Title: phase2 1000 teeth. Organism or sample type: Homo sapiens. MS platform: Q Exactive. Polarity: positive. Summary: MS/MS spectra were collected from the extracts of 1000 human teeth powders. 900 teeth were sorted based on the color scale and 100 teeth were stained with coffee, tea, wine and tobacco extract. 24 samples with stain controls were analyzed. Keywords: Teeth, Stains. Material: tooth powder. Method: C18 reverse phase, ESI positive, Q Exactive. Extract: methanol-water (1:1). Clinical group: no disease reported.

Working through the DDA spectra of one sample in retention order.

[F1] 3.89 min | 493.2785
89.0597 ... 39; 107.0490 ... 7 C7H7O+; 121.0647 ... 3; 133.0649 ... 4; 133.0858 ... 37; 135.0802 ... 100 C9H11O+; 161.0959 ... 19 C11H13O+; 179.1064 ... 5 C11H15O2+; 205.1224 ... 4 C13H17O2+; 223.1327 ... 51 C13H19O3+; 267.1585 ... 96 C15H23O4+; 311.1844 ... 5 C17H27O5+
Best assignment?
The ion is C27H41O8+. Likely class: Benzene and substituted derivatives.

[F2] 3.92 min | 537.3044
89.0597 ... 64 C4H9O2+; 105.0699 ... 4; 107.0490 ... 6 C7H7O+; 121.0646 ... 5 C8H9O+; 133.0648 ... 8 C9H9O+; 133.0858 ... 44 C6H13O3+; 135.0802 ... 77 C9H11O+; 161.0959 ... 38 C11H13O+; 177.1120 ... 5 C8H17O4+; 205.1221 ... 10 C13H17O2+; 223.1327 ... 18 C13H19O3+; 267.1586 ... 100 C15H23O4+; 311.1845 ... 51 C17H27O5+
What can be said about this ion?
Ion C29H45O9+, likely [M+H]+ of C29H44O9; structure open. Likely class: Benzene and substituted derivatives.
Chance of each structure for C29H44O9 [M+H]+: CC(C)(c1ccc(OCCOCCOCCO)cc1)c1ccc(OCCOCCOCCOCCO)cc1 (in silico): 19%; CC(C)(c1ccc(OCCOCCOCCO)cc1)c1ccc(OCCOCCOCCO)c(CCO)c1: 7%; not listed: 74%

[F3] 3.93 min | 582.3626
89.0596 ... 100; 90.0629 ... 15; 121.0647 ... 11 C8H9O+; 133.0647 ... 13 C9H9O+; 133.0858 ... 39; 133.1006 ... 8 C10H13+; 134.0890 ... 8; 135.0802 ... 71 C9H11O+; 136.0836 ... 27; 161.0959 ... 52 C11H13O+; 162.0992 ... 29; 177.1122 ... 8; 205.1221 ... 13 C13H17O2+; 206.1254 ... 9; 223.1327 ... 10 C13H19O3+; 224.1360 ... 7; 267.1585 ... 34 C15H23O4+; 268.1620 ... 29; 311.1844 ... 49 C17H27O5+; 312.1878 ... 61 C24H24+•; 355.2113 ... 8 C19H31O6+; 356.2148 ... 10
Annotation?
Ion C31H52NO9+, likely [M+NH4]+ of C31H48O9; structure open.

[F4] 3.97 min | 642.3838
87.0440 ... 10 C4H7O2+; 89.0596 ... 100 C4H9O2+; 105.0697 ... 6 C8H9+; 107.0490 ... 6 C7H7O+; 121.0646 ... 16 C8H9O+; 133.0646 ... 17 C9H9O+; 133.0857 ... 50 C6H13O3+; 133.1005 ... 10 C10H13+; 135.0802 ... 68 C9H11O+; 161.0959 ... 85 C11H13O+; 163.1115 ... 5 C11H15O+; 177.1121 ... 10 C8H17O4+; 179.1063 ... 5 C11H15O2+; 187.1114 ... 9 C13H15O+; 205.1220 ... 27 C13H17O2+; 207.1376 ... 6 C13H19O2+; 223.1327 ... 13 C13H19O3+; 249.1481 ... 6 C15H21O3+; 267.1584 ... 44 C15H23O4+; 311.1843 ... 89 C17H27O5+; 355.2111 ... 53 C19H31O6+; 399.2374 ... 8 C21H35O7+
Best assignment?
Ion C33H56NO11+, likely [M+NH4]+ of C33H52O11; structure open.
Chance of each structure for C33H52O11 [M+NH4]+: CC(C)(c1ccc(OCCOCCOCCOCCO)cc1)c1ccc(OCCOCCOCCOCCOCCO)cc1 (in silico): 19%; not listed: 81%

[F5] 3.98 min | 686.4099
87.0440 ... 12 C4H7O2+; 89.0596 ... 100 C4H9O2+; 105.0697 ... 6 C8H9+; 107.0490 ... 6 C7H7O+; 121.0646 ... 19 C8H9O+; 133.0646 ... 16 C9H9O+; 133.0857 ... 49 C6H13O3+; 133.1005 ... 10 C10H13+; 135.0801 ... 57 C9H11O+; 161.0959 ... 86 C11H13O+; 163.1115 ... 5 C11H15O+; 177.1121 ... 11 C8H17O4+; 179.1063 ... 6 C11H15O2+; 187.1114 ... 10 C13H15O+; 205.1220 ... 30 C13H17O2+; 207.1376 ... 6 C13H19O2+; 223.1326 ... 14 C13H19O3+; 249.1481 ... 7 C15H21O3+; 267.1584 ... 27 C15H23O4+; 311.1843 ... 64 C17H27O5+; 355.2110 ... 37 C19H31O6+; 399.2372 ... 22 C21H35O7+
Annotation?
Ion C35H60NO12+, likely [M+NH4]+ of C35H56O12; structure open.
Chance of each structure for C35H56O12 [M+NH4]+: CC(C)(c1ccc(OCCOCCOCCOCCOCCO)cc1)c1ccc(OCCOCCOCCOCCOCCO)cc1: 18%; CC(C)(c1ccc(OCCOCCOCCOCCO)cc1)c1ccc(OCCOCCOCCOCCOCCOCCO)cc1 (in silico): 7%; not listed: 75%

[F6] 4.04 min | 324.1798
101.0596 ... 100 C5H9O2+; 145.0857 ... 13 C7H13O3+; 262.1435 ... 4 C15H20NO3+ loss of C2H6O2; 278.1380 ... 23 C15H20NO4+ loss of C2H6O; 324.1801 ... 13 C17H26NO5+ precursor
What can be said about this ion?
The ion is C17H26NO5+.

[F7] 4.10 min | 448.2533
95.0854 ... 30 C7H11+; 109.0646 ... 5 C7H9O+; 113.0595 ... 100 C6H9O2+; 123.0802 ... 72 C8H11O+; 151.0751 ... 19 C9H11O2+; 167.1064 ... 8 C10H15O2+; 169.0857 ... 4; 185.1169 ... 12 C10H17O3+; 195.1013 ... 7 C11H15O3+; 213.1118 ... 24 C11H17O4+
Which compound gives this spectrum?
Ion C21H38NO9+, likely [M+NH4]+ of C21H34O9; structure open. Likely class: Carboxylic acids and derivatives.

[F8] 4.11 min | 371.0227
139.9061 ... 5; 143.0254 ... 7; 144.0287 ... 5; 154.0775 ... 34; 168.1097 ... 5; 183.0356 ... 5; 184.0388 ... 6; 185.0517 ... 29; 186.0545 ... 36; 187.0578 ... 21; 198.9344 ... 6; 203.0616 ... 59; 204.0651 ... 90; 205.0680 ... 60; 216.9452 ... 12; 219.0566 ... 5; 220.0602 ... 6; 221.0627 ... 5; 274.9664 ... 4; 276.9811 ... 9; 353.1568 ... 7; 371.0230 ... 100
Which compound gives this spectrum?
No annotation.

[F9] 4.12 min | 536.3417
97.0646 ... 8 C6H9O+; 99.0439 ... 3; 113.0595 ... 9 C6H9O2+; 115.0751 ... 64 C6H11O2+; 141.0907 ... 13 C8H13O2+; 159.1013 ... 100 C8H15O3+; 273.1689 ... 21 C14H25O5+; 387.2371 ... 7 C20H35O7+
Identity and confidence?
Ion C26H50NO10+, likely [M+NH4]+ of C26H46O10; structure open. Likely class: Fatty Acyls.
Chance of each structure for C26H46O10 [M+NH4]+: O=C(CCCCCO)OCCCCCC(=O)OCCOC(=O)CCCCCOC(=O)CCCCCO: 44%; O=C(CCCCCO)OCCCCCC(=O)OCCCCCC(=O)OCCOC(=O)CCCCCO (in silico): 4%; not listed: 52%

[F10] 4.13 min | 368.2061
99.0440 ... 64 C5H7O2+; 117.0544 ... 7 C5H9O3+; 134.0599 ... 100 C8H8NO+; 164.0704 ... 5 C9H10NO2+; 204.1017 ... 14 C12H14NO2+; 212.1068 ... 4; 250.1070 ... 97 C13H16NO4+; 252.1591 ... 7 C14H22NO3+; 264.1590 ... 53 C15H22NO3+; 368.2067 ... 78 C19H30NO6+ precursor
Which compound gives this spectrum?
The ion is C19H30NO6+. Likely class: Benzene and substituted derivatives.

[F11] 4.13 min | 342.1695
91.0552 ... 3; 113.0595 ... 3; 137.0594 ... 8 C8H9O2+; 172.1118 ... 3; 213.0905 ... 5 C14H13O2+; 240.1021 ... 4 C15H14NO2+; 266.1411 ... 4; 279.1371 ... 3; 281.1641 ... 3; 296.1637 ... 83 C19H22NO2+ loss of CH2O2; 311.1743 ... 14; 342.1691 ... 100 C20H24NO4+ precursor
What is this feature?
The ion is C20H24NO4+.

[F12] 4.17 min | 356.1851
101.0597 ... 100 C5H9O2+; 105.0335 ... 13 C7H5O+; 113.0596 ... 4; 145.0858 ... 14 C7H13O3+; 149.0596 ... 5 C9H9O2+; 294.1481 ... 9 C19H20NO2+ loss of C2H6O2; 356.1857 ... 27 C21H26NO4+ precursor
Annotation?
The ion is C21H26NO4+. Likely class: Benzene and substituted derivatives.
